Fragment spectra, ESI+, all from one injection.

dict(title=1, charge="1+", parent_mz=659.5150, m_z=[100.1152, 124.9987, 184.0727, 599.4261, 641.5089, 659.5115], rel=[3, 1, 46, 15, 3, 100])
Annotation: sphingomyelin; SM 31:2;O2; C36H71N2O6P; [M+H]+. It comes off at 4.1 min.
Fragment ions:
- 659.5115 precursor
- 184.0727 C5H15NO4P+

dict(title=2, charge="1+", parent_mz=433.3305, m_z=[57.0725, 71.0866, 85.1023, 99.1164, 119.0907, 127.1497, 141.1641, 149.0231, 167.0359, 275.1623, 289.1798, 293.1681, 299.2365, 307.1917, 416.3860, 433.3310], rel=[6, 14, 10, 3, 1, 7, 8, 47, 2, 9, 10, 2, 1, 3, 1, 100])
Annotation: The ion is C27H45O4+. It comes off at 5.0 min.
Fragment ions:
- 433.3310 precursor
- 307.1917 C18H27O4+ (loss of C9H18)
- 289.1798 C18H25O3+ (loss of C9H20O)
- 149.0231 C8H5O3+
- 141.1641 C10H21+
- 99.1164 C7H15+
- 85.1023 C6H13+
- 71.0866 C5H11+

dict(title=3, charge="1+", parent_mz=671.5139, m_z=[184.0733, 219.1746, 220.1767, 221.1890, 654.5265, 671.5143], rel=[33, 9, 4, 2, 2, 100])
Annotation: Lipid: SM 32:3;O2 (C37H71N2O6P, [M+H]+). It comes off at 4.0 min.
Fragment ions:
- 671.5143 precursor
- 221.1890 C15H25O+
- 219.1746 C15H23O+
- 184.0733 C5H15NO4P+

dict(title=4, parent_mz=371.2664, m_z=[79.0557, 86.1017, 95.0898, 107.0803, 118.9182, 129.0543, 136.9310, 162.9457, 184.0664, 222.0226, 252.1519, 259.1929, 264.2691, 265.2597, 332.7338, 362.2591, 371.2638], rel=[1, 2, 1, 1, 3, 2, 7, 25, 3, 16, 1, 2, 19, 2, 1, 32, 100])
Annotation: Unknown. It comes off at 5.8 min.

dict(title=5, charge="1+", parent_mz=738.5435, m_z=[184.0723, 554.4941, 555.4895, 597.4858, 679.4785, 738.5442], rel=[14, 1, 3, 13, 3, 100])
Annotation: [M+H]+ of PC O-34:5, C42H76NO7P (rule-based lipid annotation). Only the total of carbons and double bonds is known. It comes off at 5.5 min.
Fragment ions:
- 738.5442 precursor
- 555.4895 C34H68O3P+ (loss of C8H9NO4)
- 554.4941 C37H64NO2+ (loss of C5H13O5P)
- 184.0723 C9H12O4+•

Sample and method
Organism: Homo sapiens
Sample metadata: method: reversed-phase LC-MS, positive mode, QTOF; clinical group: scleroderma, high risk, borderline pulmonary pressures; treatment: rest; material: plasma
Study: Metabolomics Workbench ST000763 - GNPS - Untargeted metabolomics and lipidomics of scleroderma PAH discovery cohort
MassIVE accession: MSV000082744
